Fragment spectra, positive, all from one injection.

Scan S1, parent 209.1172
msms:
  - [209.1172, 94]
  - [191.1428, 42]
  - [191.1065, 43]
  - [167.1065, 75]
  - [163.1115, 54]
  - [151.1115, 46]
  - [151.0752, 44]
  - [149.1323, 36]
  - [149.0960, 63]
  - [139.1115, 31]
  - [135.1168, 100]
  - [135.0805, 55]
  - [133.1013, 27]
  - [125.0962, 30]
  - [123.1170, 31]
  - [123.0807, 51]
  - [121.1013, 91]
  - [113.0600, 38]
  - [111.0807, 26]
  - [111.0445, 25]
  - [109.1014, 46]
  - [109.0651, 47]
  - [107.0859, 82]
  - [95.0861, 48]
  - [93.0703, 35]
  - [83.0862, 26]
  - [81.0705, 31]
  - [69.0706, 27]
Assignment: The ion is C12H17O3+. Estimated probability 1.00. Eluted at 577 s.
Peak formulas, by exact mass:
- m/z 209.1172 precursor
- m/z 191.1065 C12H15O2+ loss of H2O
- m/z 167.1065 C10H15O2+ loss of C2H2O
- m/z 163.1115 C11H15O+ loss of CH2O2
- m/z 151.1115 C10H15O+ loss of C2H2O2
- m/z 151.0752 C9H11O2+ loss of C3H6O
- m/z 149.0960 C10H13O+ loss of C2H4O2
- m/z 139.1115 C9H15O+ loss of C3H2O2
- m/z 135.0805 C9H11O+ loss of C3H6O2
- m/z 133.1013 C10H13+ loss of C2H4O3
- m/z 113.0600 C6H9O2+ loss of C6H8O
- m/z 111.0807 C7H11O+ loss of C5H6O2
- m/z 111.0445 C6H7O2+ loss of C6H10O
- m/z 109.1014 C8H13+
- m/z 109.0651 C7H9O+
- m/z 107.0859 C8H11+
- m/z 95.0861 C7H11+
- m/z 93.0703 C7H9+
- m/z 83.0862 C6H11+
- m/z 81.0705 C6H9+
- m/z 69.0706 C5H9+

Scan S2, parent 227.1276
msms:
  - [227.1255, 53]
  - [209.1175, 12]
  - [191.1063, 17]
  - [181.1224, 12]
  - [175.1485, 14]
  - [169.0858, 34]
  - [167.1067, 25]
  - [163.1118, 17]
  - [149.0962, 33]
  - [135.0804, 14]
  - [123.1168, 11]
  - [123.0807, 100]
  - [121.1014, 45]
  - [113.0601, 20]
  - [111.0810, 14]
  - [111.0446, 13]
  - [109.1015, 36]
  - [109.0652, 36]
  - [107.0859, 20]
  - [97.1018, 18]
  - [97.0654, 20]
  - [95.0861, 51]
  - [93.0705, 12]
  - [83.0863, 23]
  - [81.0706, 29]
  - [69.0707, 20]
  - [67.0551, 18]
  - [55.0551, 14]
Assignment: Not annotated. Eluted at 548 s.

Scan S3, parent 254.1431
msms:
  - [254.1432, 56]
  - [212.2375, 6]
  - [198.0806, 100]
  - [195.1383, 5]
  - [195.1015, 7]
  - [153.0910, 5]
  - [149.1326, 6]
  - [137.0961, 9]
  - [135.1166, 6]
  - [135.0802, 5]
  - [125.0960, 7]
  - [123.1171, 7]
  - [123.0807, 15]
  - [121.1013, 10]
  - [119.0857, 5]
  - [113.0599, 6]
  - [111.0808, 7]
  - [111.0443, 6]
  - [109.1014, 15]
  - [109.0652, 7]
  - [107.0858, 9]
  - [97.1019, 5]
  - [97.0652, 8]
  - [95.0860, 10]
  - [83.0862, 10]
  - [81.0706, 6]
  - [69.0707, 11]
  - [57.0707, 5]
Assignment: [M+H]+ of C11H19N5S: Irgarol, CSc1nc(NC2CC2)nc(NC(C)(C)C)n1. Class: Triazines. Estimated probability 1.00. Eluted at 586 s.
Ranked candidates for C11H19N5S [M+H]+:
- Irgarol, CSc1nc(NC2CC2)nc(NC(C)(C)C)n1 100%
- other 0%
Peak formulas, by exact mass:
- m/z 254.1432 precursor
- m/z 198.0806 C7H12N5S+ (piece *Nc1nc(NC2CC2)nc(SC)n1)
- m/z 109.1014 C8H13+
- m/z 107.0858 C8H11+
- m/z 97.1019 C7H13+
- m/z 95.0860 C7H11+
- m/z 83.0862 C6H11+
- m/z 81.0706 C6H9+
- m/z 69.0707 C5H9+
- m/z 57.0707 C4H9+ (piece *C(C)(C)C)

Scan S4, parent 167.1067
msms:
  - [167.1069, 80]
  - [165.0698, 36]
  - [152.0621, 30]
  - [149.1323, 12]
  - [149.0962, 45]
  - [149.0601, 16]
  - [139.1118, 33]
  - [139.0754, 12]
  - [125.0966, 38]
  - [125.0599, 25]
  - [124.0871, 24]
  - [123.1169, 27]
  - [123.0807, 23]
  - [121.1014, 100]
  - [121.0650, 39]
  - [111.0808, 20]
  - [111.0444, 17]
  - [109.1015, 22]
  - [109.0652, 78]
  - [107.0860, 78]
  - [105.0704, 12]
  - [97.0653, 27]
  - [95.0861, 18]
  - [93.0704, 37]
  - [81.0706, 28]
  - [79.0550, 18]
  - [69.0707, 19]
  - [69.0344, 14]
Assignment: The ion is C10H15O2+. Estimated probability 1.00. Eluted at 605 s.
Peak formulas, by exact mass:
- m/z 167.1069 precursor
- m/z 149.0962 C10H13O+ loss of H2O
- m/z 139.1118 C9H15O+ loss of CO
- m/z 139.0754 C8H11O2+ loss of C2H4
- m/z 125.0599 C7H9O2+ loss of C3H6
- m/z 121.0650 C8H9O+ loss of C2H6O
- m/z 111.0808 C7H11O+ loss of C3H4O
- m/z 111.0444 C6H7O2+ loss of C4H8
- m/z 109.1015 C8H13+ loss of C2H2O2
- m/z 109.0652 C7H9O+ loss of C3H6O
- m/z 107.0860 C8H11+ loss of C2H4O2
- m/z 105.0704 C8H9+ loss of C2H6O2
- m/z 97.0653 C6H9O+ loss of C4H6O
- m/z 95.0861 C7H11+ loss of C3H4O2
- m/z 93.0704 C7H9+ loss of C3H6O2
- m/z 81.0706 C6H9+ loss of C4H6O2
- m/z 79.0550 C6H7+ loss of C4H8O2
- m/z 69.0707 C5H9+ loss of C5H6O2
- m/z 69.0344 C4H5O+ loss of C6H10O

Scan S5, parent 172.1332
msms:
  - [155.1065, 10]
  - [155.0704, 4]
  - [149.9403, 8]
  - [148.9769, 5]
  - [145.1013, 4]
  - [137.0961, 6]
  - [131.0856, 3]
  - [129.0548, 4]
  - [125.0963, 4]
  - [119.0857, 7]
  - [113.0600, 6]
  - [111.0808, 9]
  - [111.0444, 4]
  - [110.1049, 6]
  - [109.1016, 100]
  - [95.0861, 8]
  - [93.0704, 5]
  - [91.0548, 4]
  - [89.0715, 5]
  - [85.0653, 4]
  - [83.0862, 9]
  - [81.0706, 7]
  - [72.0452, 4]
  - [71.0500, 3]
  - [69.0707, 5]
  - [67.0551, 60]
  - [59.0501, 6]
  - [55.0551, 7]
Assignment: The ion is C9H18NO2+. Estimated probability 1.00. Eluted at 619 s.
Peak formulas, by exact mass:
- m/z 155.1065 C9H15O2+ loss of NH3
- m/z 119.0857 C9H11+ loss of 2 H2O + NH3
- m/z 113.0600 C6H9O2+ loss of C3H9N
- m/z 111.0808 C7H11O+ loss of C2H7NO
- m/z 109.1016 C8H13+ loss of CH5NO2
- m/z 95.0861 C7H11+ loss of C2H7NO2
- m/z 93.0704 C7H9+ loss of C2H9NO2
- m/z 85.0653 C5H9O+ loss of C4H9NO
- m/z 83.0862 C6H11+ loss of C3H7NO2
- m/z 81.0706 C6H9+ loss of C3H9NO2
- m/z 69.0707 C5H9+
- m/z 67.0551 C5H7+
- m/z 59.0501 C3H7O+
- m/z 55.0551 C4H7+

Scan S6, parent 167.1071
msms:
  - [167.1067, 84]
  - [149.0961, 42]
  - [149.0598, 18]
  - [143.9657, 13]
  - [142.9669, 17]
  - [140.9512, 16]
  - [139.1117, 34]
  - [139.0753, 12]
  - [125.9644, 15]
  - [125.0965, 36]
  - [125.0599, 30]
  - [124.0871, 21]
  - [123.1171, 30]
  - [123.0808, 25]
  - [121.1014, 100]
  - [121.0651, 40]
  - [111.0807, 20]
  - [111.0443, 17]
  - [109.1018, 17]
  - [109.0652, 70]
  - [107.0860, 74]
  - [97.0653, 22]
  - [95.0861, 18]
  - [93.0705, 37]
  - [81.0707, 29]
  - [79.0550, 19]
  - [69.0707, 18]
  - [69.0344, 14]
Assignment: The ion is C10H15O2+. Estimated probability 1.00. Eluted at 560 s.
Peak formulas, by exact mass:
- m/z 167.1067 precursor
- m/z 149.0961 C10H13O+ loss of H2O
- m/z 139.1117 C9H15O+ loss of CO
- m/z 139.0753 C8H11O2+ loss of C2H4
- m/z 125.0599 C7H9O2+ loss of C3H6
- m/z 121.0651 C8H9O+ loss of C2H6O
- m/z 111.0807 C7H11O+ loss of C3H4O
- m/z 111.0443 C6H7O2+ loss of C4H8
- m/z 109.1018 C8H13+ loss of C2H2O2
- m/z 109.0652 C7H9O+ loss of C3H6O
- m/z 107.0860 C8H11+ loss of C2H4O2
- m/z 97.0653 C6H9O+ loss of C4H6O
- m/z 95.0861 C7H11+ loss of C3H4O2
- m/z 93.0705 C7H9+ loss of C3H6O2
- m/z 81.0707 C6H9+ loss of C4H6O2
- m/z 79.0550 C6H7+ loss of C4H8O2
- m/z 69.0707 C5H9+ loss of C5H6O2
- m/z 69.0344 C4H5O+ loss of C6H10O

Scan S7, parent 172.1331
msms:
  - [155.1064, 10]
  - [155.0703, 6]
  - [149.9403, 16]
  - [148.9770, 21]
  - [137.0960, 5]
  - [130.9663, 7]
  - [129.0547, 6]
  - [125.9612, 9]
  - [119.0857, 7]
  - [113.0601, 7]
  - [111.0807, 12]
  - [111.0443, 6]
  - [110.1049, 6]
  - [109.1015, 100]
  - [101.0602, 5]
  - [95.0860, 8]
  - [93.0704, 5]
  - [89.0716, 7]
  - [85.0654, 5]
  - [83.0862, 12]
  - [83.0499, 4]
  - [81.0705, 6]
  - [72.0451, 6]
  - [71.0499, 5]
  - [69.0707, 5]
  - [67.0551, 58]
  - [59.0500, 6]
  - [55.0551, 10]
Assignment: The ion is C9H18NO2+. Estimated probability 1.00. Eluted at 585 s.
Peak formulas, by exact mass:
- m/z 155.1064 C9H15O2+ loss of NH3
- m/z 119.0857 C9H11+ loss of 2 H2O + NH3
- m/z 113.0601 C6H9O2+ loss of C3H9N
- m/z 111.0807 C7H11O+ loss of C2H7NO
- m/z 109.1015 C8H13+ loss of CH5NO2
- m/z 101.0602 C5H9O2+ loss of C4H9N
- m/z 95.0860 C7H11+ loss of C2H7NO2
- m/z 93.0704 C7H9+ loss of C2H9NO2
- m/z 85.0654 C5H9O+ loss of C4H9NO
- m/z 83.0862 C6H11+ loss of C3H7NO2
- m/z 83.0499 C5H7O+ loss of C4H11NO
- m/z 81.0705 C6H9+ loss of C3H9NO2
- m/z 71.0499 C4H7O+
- m/z 69.0707 C5H9+
- m/z 67.0551 C5H7+
- m/z 59.0500 C3H7O+
- m/z 55.0551 C4H7+

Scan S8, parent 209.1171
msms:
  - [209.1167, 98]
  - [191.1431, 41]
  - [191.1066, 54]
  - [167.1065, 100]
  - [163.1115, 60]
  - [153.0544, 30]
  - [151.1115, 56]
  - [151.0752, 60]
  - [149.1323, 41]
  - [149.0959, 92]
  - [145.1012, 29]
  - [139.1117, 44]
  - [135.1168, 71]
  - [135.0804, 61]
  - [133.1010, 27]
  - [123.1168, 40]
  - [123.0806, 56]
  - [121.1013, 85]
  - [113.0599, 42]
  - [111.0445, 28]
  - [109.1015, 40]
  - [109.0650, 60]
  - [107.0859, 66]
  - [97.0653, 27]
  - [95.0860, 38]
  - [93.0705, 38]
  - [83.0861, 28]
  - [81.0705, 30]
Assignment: The ion is C12H17O3+. Estimated probability 1.00. Eluted at 546 s.
Peak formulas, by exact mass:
- m/z 209.1167 precursor
- m/z 191.1066 C12H15O2+ loss of H2O
- m/z 167.1065 C10H15O2+ loss of C2H2O
- m/z 163.1115 C11H15O+ loss of CH2O2
- m/z 153.0544 C8H9O3+ loss of C4H8
- m/z 151.1115 C10H15O+ loss of C2H2O2
- m/z 151.0752 C9H11O2+ loss of C3H6O
- m/z 149.0959 C10H13O+ loss of C2H4O2
- m/z 145.1012 C11H13+ loss of CH2O2 + H2O
- m/z 139.1117 C9H15O+ loss of C3H2O2
- m/z 135.0804 C9H11O+ loss of C3H6O2
- m/z 133.1010 C10H13+ loss of C2H4O3
- m/z 113.0599 C6H9O2+ loss of C6H8O
- m/z 111.0445 C6H7O2+ loss of C6H10O
- m/z 109.1015 C8H13+
- m/z 109.0650 C7H9O+
- m/z 107.0859 C8H11+
- m/z 97.0653 C6H9O+
- m/z 95.0860 C7H11+
- m/z 93.0705 C7H9+
- m/z 83.0861 C6H11+
- m/z 81.0705 C6H9+

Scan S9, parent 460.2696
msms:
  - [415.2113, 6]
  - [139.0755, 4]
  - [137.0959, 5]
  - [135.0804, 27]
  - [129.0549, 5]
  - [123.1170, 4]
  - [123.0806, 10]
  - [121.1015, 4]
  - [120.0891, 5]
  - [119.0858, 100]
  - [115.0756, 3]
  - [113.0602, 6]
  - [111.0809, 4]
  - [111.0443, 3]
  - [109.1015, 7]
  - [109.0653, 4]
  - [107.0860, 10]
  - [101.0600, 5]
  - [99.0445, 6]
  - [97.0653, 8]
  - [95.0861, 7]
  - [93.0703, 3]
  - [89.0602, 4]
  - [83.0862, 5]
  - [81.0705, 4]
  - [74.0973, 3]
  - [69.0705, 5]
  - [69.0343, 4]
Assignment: No annotation. Eluted at 610 s.

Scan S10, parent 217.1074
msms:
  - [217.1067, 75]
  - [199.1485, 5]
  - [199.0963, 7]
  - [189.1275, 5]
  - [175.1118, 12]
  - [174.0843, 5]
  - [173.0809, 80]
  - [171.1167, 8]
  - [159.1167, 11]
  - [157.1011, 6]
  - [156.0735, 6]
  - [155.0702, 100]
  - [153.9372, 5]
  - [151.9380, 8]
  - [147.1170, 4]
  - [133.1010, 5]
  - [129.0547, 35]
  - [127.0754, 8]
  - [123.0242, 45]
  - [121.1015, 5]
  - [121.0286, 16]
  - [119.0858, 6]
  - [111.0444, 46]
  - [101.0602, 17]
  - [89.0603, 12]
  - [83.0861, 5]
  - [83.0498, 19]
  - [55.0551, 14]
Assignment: Not annotated. Eluted at 582 s.

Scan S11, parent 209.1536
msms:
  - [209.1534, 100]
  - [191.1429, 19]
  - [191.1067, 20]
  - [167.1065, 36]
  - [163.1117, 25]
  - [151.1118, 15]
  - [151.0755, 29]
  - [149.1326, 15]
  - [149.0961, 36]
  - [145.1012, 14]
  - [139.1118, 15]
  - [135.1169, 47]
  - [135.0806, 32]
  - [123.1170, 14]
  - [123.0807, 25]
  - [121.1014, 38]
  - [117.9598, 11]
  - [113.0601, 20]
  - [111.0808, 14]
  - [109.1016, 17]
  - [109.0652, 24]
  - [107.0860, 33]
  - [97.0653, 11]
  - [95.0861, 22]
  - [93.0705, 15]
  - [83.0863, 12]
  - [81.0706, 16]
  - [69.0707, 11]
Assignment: The ion is C13H21O2+. Estimated probability 1.00. Eluted at 611 s.
Peak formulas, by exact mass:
- m/z 209.1534 precursor
- m/z 191.1429 C13H19O+ loss of H2O
- m/z 167.1065 C10H15O2+ loss of C3H6
- m/z 163.1117 C11H15O+ loss of C2H6O
- m/z 151.1118 C10H15O+ loss of C3H6O
- m/z 151.0755 C9H11O2+ loss of C4H10
- m/z 149.1326 C11H17+ loss of C2H4O2
- m/z 149.0961 C10H13O+ loss of C3H8O
- m/z 145.1012 C11H13+ loss of C2H8O2
- m/z 139.1118 C9H15O+ loss of C4H6O
- m/z 135.0806 C9H11O+ loss of C4H10O
- m/z 113.0601 C6H9O2+ loss of C7H12
- m/z 111.0808 C7H11O+ loss of C6H10O
- m/z 109.1016 C8H13+
- m/z 109.0652 C7H9O+
- m/z 107.0860 C8H11+
- m/z 97.0653 C6H9O+
- m/z 95.0861 C7H11+
- m/z 93.0705 C7H9+
- m/z 83.0863 C6H11+
- m/z 81.0706 C6H9+
- m/z 69.0707 C5H9+

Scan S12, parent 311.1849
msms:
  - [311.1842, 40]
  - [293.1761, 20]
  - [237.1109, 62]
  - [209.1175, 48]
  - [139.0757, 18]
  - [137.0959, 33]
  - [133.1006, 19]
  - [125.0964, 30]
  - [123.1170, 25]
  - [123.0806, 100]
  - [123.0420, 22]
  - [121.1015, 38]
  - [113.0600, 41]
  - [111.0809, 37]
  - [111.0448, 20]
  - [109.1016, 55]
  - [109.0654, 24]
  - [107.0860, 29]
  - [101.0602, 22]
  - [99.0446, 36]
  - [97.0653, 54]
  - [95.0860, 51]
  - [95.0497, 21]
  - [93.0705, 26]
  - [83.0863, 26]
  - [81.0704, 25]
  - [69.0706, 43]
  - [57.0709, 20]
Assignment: The ion is C17H27O5+. This ion alone may not settle the call. Estimated probability 0.92. Eluted at 572 s.
Peak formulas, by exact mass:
- m/z 311.1842 precursor
- m/z 293.1761 C17H25O4+ loss of H2O
- m/z 237.1109 C13H17O4+ loss of C4H10O
- m/z 209.1175 C12H17O3+
- m/z 139.0757 C8H11O2+
- m/z 133.1006 C10H13+
- m/z 113.0600 C6H9O2+
- m/z 111.0809 C7H11O+
- m/z 111.0448 C6H7O2+
- m/z 109.1016 C8H13+
- m/z 109.0654 C7H9O+
- m/z 107.0860 C8H11+
- m/z 101.0602 C5H9O2+
- m/z 99.0446 C5H7O2+
- m/z 97.0653 C6H9O+
- m/z 95.0860 C7H11+
- m/z 95.0497 C6H7O+
- m/z 93.0705 C7H9+
- m/z 83.0863 C6H11+
- m/z 81.0704 C6H9+
- m/z 69.0706 C5H9+
- m/z 57.0709 C4H9+

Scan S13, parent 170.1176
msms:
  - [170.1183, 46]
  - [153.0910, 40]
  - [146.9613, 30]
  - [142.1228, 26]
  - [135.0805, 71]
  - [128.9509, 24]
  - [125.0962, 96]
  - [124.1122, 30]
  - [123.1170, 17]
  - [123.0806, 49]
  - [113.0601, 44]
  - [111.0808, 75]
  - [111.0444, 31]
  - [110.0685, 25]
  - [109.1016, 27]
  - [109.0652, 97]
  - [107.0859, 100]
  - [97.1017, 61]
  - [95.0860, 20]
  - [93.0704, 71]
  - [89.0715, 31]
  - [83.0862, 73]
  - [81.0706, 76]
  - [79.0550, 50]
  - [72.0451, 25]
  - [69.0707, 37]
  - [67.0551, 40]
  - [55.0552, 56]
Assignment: C9H16NO2+; most likely C9H15NO2 as [M+H]+. No structure assigned. Estimated probability 0.84. Eluted at 622 s.
Peak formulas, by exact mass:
- m/z 170.1183 precursor
- m/z 153.0910 C9H13O2+ loss of NH3
- m/z 142.1228 C8H16NO+ loss of CO
- m/z 135.0805 C9H11O+ loss of H2O + NH3
- m/z 124.1122 C8H14N+ loss of CH2O2
- m/z 113.0601 C6H9O2+ loss of C3H7N
- m/z 111.0808 C7H11O+ loss of C2H5NO
- m/z 111.0444 C6H7O2+ loss of C3H9N
- m/z 109.1016 C8H13+ loss of CH3NO2
- m/z 109.0652 C7H9O+ loss of C2H7NO
- m/z 107.0859 C8H11+ loss of CH5NO2
- m/z 97.1017 C7H13+ loss of C2H3NO2
- m/z 95.0860 C7H11+ loss of C2H5NO2
- m/z 93.0704 C7H9+ loss of C2H7NO2
- m/z 83.0862 C6H11+ loss of C3H5NO2
- m/z 81.0706 C6H9+ loss of C3H7NO2
- m/z 79.0550 C6H7+ loss of C3H9NO2
- m/z 72.0451 C3H6NO+ loss of C6H10O
- m/z 69.0707 C5H9+
- m/z 67.0551 C5H7+
- m/z 55.0552 C4H7+

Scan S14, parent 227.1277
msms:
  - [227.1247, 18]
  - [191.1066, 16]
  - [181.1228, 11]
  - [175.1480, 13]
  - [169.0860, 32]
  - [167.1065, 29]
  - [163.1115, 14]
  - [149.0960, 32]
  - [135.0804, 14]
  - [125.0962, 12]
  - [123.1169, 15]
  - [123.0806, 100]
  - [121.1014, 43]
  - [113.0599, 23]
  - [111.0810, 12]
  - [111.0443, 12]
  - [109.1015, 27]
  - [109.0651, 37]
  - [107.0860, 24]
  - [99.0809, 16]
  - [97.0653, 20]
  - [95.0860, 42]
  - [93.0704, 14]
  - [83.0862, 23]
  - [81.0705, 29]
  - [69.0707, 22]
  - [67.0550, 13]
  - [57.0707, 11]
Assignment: C12H19O4+; most likely C12H18O4 as [M+H]+. No structure assigned. Estimated probability 0.74. Eluted at 615 s.
Peak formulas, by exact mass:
- m/z 191.1066 C12H15O2+ loss of 2 H2O
- m/z 181.1228 C11H17O2+ loss of CH2O2
- m/z 169.0860 C9H13O3+ loss of C3H6O
- m/z 167.1065 C10H15O2+ loss of C2H4O2
- m/z 163.1115 C11H15O+ loss of CH2O2 + H2O
- m/z 149.0960 C10H13O+ loss of C2H6O3
- m/z 135.0804 C9H11O+ loss of C3H8O3
- m/z 113.0599 C6H9O2+
- m/z 111.0810 C7H11O+
- m/z 111.0443 C6H7O2+
- m/z 109.1015 C8H13+
- m/z 109.0651 C7H9O+
- m/z 107.0860 C8H11+
- m/z 99.0809 C6H11O+
- m/z 97.0653 C6H9O+
- m/z 95.0860 C7H11+
- m/z 93.0704 C7H9+
- m/z 83.0862 C6H11+
- m/z 81.0705 C6H9+
- m/z 69.0707 C5H9+
- m/z 67.0550 C5H7+
- m/z 57.0707 C4H9+

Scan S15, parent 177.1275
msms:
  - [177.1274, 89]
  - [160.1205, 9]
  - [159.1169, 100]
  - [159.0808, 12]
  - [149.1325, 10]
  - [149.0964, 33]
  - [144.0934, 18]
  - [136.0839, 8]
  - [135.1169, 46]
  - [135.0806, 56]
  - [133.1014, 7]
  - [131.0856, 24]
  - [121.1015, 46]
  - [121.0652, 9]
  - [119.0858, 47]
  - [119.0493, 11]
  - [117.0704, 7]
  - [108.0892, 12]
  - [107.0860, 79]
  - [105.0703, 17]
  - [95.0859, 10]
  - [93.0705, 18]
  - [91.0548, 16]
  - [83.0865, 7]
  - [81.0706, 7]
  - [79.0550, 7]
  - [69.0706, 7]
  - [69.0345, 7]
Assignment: The ion is C12H17O+. Estimated probability 1.00. Eluted at 604 s.
Peak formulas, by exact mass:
- m/z 177.1274 precursor
- m/z 159.1169 C12H15+ loss of H2O
- m/z 149.1325 C11H17+ loss of CO
- m/z 149.0964 C10H13O+ loss of C2H4
- m/z 135.0806 C9H11O+ loss of C3H6
- m/z 133.1014 C10H13+ loss of C2H4O
- m/z 131.0856 C10H11+ loss of C2H6O
- m/z 121.0652 C8H9O+ loss of C4H8
- m/z 119.0858 C9H11+ loss of C3H6O
- m/z 119.0493 C8H7O+ loss of C4H10
- m/z 117.0704 C9H9+ loss of C3H8O
- m/z 107.0860 C8H11+ loss of C4H6O
- m/z 105.0703 C8H9+ loss of C4H8O
- m/z 95.0859 C7H11+ loss of C5H6O
- m/z 93.0705 C7H9+ loss of C5H8O
- m/z 91.0548 C7H7+ loss of C5H10O
- m/z 83.0865 C6H11+ loss of C6H6O
- m/z 81.0706 C6H9+ loss of C6H8O
- m/z 79.0550 C6H7+ loss of C6H10O
- m/z 69.0706 C5H9+
- m/z 69.0345 C4H5O+

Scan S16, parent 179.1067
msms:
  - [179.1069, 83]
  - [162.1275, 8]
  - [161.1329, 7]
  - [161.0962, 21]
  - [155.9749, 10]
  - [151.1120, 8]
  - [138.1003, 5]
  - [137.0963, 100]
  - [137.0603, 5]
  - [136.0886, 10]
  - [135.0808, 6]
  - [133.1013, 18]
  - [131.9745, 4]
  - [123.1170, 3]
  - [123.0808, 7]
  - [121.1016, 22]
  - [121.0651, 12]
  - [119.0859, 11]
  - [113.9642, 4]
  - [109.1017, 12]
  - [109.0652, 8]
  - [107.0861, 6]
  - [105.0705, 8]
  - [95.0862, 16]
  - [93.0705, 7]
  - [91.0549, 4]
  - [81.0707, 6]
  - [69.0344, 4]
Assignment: The ion is C11H15O2+. Class: Organooxygen compounds. Estimated probability 1.00. Eluted at 562 s.
Peak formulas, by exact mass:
- m/z 179.1069 precursor
- m/z 161.0962 C11H13O+ loss of H2O
- m/z 151.1120 C10H15O+ loss of CO
- m/z 137.0603 C8H9O2+ loss of C3H6
- m/z 135.0808 C9H11O+ loss of C2H4O
- m/z 133.1013 C10H13+ loss of CH2O2
- m/z 121.0651 C8H9O+ loss of C3H6O
- m/z 119.0859 C9H11+ loss of C2H4O2
- m/z 109.1017 C8H13+ loss of C3H2O2
- m/z 109.0652 C7H9O+ loss of C4H6O
- m/z 107.0861 C8H11+ loss of C3H4O2
- m/z 105.0705 C8H9+ loss of C3H6O2
- m/z 95.0862 C7H11+ loss of C4H4O2
- m/z 93.0705 C7H9+ loss of C4H6O2
- m/z 91.0549 C7H7+ loss of C4H8O2
- m/z 81.0707 C6H9+ loss of C5H6O2

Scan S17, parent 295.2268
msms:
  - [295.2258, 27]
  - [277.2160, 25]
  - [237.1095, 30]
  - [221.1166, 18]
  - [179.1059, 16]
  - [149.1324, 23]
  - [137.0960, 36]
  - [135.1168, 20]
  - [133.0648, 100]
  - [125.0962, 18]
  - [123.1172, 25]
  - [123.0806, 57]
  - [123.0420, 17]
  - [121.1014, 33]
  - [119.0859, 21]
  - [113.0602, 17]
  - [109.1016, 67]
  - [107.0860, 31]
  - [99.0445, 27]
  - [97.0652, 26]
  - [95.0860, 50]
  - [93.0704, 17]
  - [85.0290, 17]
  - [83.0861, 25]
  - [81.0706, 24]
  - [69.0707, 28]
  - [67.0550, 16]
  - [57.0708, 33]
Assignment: The ion is C18H31O3+. Estimated probability 1.00. Eluted at 612 s.
Peak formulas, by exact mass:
- m/z 295.2258 precursor
- m/z 277.2160 C18H29O2+ loss of H2O
- m/z 179.1059 C11H15O2+
- m/z 149.1324 C11H17+
- m/z 133.0648 C9H9O+
- m/z 119.0859 C9H11+
- m/z 113.0602 C6H9O2+
- m/z 109.1016 C8H13+
- m/z 107.0860 C8H11+
- m/z 99.0445 C5H7O2+
- m/z 97.0652 C6H9O+
- m/z 95.0860 C7H11+
- m/z 93.0704 C7H9+
- m/z 85.0290 C4H5O2+
- m/z 83.0861 C6H11+
- m/z 81.0706 C6H9+
- m/z 69.0707 C5H9+
- m/z 67.0550 C5H7+
- m/z 57.0708 C4H9+

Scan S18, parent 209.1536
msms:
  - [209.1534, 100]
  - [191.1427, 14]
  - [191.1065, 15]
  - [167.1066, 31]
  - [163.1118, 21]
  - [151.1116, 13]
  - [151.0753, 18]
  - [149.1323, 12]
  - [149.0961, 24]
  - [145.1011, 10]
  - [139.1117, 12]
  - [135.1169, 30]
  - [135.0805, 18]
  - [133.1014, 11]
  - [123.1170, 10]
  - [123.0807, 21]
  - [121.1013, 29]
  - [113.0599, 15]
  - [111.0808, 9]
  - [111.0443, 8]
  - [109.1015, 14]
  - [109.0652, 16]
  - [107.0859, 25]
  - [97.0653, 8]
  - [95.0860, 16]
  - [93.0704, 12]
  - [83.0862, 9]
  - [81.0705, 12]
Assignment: The ion is C13H21O2+. Estimated probability 1.00. Eluted at 586 s.
Peak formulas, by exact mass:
- m/z 209.1534 precursor
- m/z 191.1427 C13H19O+ loss of H2O
- m/z 167.1066 C10H15O2+ loss of C3H6
- m/z 163.1118 C11H15O+ loss of C2H6O
- m/z 151.1116 C10H15O+ loss of C3H6O
- m/z 151.0753 C9H11O2+ loss of C4H10
- m/z 149.1323 C11H17+ loss of C2H4O2
- m/z 149.0961 C10H13O+ loss of C3H8O
- m/z 145.1011 C11H13+ loss of C2H8O2
- m/z 139.1117 C9H15O+ loss of C4H6O
- m/z 135.0805 C9H11O+ loss of C4H10O
- m/z 133.1014 C10H13+ loss of C3H8O2
- m/z 113.0599 C6H9O2+ loss of C7H12
- m/z 111.0808 C7H11O+ loss of C6H10O
- m/z 111.0443 C6H7O2+ loss of C7H14
- m/z 109.1015 C8H13+
- m/z 109.0652 C7H9O+
- m/z 107.0859 C8H11+
- m/z 97.0653 C6H9O+
- m/z 95.0860 C7H11+
- m/z 93.0704 C7H9+
- m/z 83.0862 C6H11+
- m/z 81.0705 C6H9+

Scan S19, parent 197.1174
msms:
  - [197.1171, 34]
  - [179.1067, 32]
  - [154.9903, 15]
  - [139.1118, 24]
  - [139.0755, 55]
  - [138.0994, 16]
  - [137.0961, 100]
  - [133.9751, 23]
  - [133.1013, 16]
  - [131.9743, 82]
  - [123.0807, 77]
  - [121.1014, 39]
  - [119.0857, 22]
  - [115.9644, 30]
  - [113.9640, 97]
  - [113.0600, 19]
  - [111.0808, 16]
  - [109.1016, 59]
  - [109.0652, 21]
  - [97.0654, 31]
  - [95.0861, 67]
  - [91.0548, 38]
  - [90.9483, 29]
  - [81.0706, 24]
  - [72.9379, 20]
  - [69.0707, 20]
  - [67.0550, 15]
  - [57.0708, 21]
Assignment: The ion is C11H17O3+. Estimated probability 0.99. Eluted at 620 s.
Peak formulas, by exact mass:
- m/z 197.1171 precursor
- m/z 179.1067 C11H15O2+ loss of H2O
- m/z 139.1118 C9H15O+ loss of C2H2O2
- m/z 139.0755 C8H11O2+ loss of C3H6O
- m/z 133.1013 C10H13+ loss of CH2O2 + H2O
- m/z 119.0857 C9H11+ loss of C2H6O3
- m/z 113.0600 C6H9O2+ loss of C5H8O
- m/z 111.0808 C7H11O+ loss of C4H6O2
- m/z 109.1016 C8H13+ loss of C3H4O3
- m/z 109.0652 C7H9O+ loss of C4H8O2
- m/z 97.0654 C6H9O+
- m/z 95.0861 C7H11+
- m/z 91.0548 C7H7+
- m/z 81.0706 C6H9+
- m/z 69.0707 C5H9+
- m/z 67.0550 C5H7+
- m/z 57.0708 C4H9+

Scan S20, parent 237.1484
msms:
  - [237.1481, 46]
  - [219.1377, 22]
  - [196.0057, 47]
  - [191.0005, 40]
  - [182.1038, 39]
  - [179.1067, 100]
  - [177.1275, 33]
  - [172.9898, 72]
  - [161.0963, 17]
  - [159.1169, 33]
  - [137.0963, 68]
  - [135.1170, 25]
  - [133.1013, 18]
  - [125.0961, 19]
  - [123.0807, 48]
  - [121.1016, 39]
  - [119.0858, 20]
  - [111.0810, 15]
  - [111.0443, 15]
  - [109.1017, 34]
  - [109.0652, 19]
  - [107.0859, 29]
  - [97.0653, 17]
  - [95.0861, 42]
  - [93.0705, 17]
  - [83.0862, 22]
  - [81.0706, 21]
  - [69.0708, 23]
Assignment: C14H21O3+; most likely C14H20O3 as [M+H]+. No structure assigned. Estimated probability 0.92. Eluted at 572 s.
Peak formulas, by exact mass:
- m/z 237.1481 precursor
- m/z 219.1377 C14H19O2+ loss of H2O
- m/z 179.1067 C11H15O2+ loss of C3H6O
- m/z 177.1275 C12H17O+ loss of C2H4O2
- m/z 161.0963 C11H13O+ loss of C3H8O2
- m/z 159.1169 C12H15+ loss of C2H6O3
- m/z 133.1013 C10H13+
- m/z 119.0858 C9H11+
- m/z 111.0810 C7H11O+
- m/z 111.0443 C6H7O2+
- m/z 109.1017 C8H13+
- m/z 109.0652 C7H9O+
- m/z 107.0859 C8H11+
- m/z 97.0653 C6H9O+
- m/z 95.0861 C7H11+
- m/z 93.0705 C7H9+
- m/z 83.0862 C6H11+
- m/z 81.0706 C6H9+
- m/z 69.0708 C5H9+

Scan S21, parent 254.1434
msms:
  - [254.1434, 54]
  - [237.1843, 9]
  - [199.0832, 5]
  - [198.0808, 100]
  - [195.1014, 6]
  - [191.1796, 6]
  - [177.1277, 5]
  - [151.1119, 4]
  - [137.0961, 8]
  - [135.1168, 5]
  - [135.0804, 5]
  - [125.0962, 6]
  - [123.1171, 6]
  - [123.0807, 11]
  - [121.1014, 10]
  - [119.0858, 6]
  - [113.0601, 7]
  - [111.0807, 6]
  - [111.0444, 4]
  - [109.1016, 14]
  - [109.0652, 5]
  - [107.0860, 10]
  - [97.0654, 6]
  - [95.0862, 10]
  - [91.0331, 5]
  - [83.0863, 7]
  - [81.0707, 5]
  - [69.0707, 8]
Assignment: [M+H]+ of C11H19N5S: Irgarol, CSc1nc(NC2CC2)nc(NC(C)(C)C)n1. Class: Triazines. Estimated probability 1.00. Eluted at 609 s.
Ranked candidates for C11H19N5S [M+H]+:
- Irgarol, CSc1nc(NC2CC2)nc(NC(C)(C)C)n1 100%
- other 0%
Peak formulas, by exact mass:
- m/z 254.1434 precursor
- m/z 198.0808 C7H12N5S+ (piece *Nc1nc(NC2CC2)nc(SC)n1)
- m/z 109.1016 C8H13+
- m/z 107.0860 C8H11+
- m/z 95.0862 C7H11+
- m/z 91.0331 C2H7N2S+
- m/z 83.0863 C6H11+
- m/z 81.0707 C6H9+
- m/z 69.0707 C5H9+

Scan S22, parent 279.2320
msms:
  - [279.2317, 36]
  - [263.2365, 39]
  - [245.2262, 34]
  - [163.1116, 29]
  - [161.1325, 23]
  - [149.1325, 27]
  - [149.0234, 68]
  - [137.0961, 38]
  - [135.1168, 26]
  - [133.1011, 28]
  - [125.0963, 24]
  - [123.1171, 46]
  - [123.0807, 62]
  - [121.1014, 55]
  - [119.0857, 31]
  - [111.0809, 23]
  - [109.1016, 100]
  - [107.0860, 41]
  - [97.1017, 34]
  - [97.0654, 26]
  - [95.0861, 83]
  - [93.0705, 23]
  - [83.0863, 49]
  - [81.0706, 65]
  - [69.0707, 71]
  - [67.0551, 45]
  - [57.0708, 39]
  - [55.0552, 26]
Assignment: Ion formula probably C18H31O2+. Estimated probability 0.72. Eluted at 616 s.
Peak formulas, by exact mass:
- m/z 279.2317 precursor
- m/z 163.1116 C11H15O+
- m/z 161.1325 C12H17+
- m/z 149.1325 C11H17+
- m/z 133.1011 C10H13+
- m/z 119.0857 C9H11+
- m/z 111.0809 C7H11O+
- m/z 109.1016 C8H13+
- m/z 107.0860 C8H11+
- m/z 97.1017 C7H13+
- m/z 97.0654 C6H9O+
- m/z 95.0861 C7H11+
- m/z 93.0705 C7H9+
- m/z 83.0863 C6H11+
- m/z 81.0706 C6H9+
- m/z 69.0707 C5H9+
- m/z 67.0551 C5H7+
- m/z 57.0708 C4H9+
- m/z 55.0552 C4H7+

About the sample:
Mass spectrometer: Q Exactive
Method: Pos mode, MS2
Run type: blank
Data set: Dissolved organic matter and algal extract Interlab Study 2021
Tags: Marine water, Phytoplankton
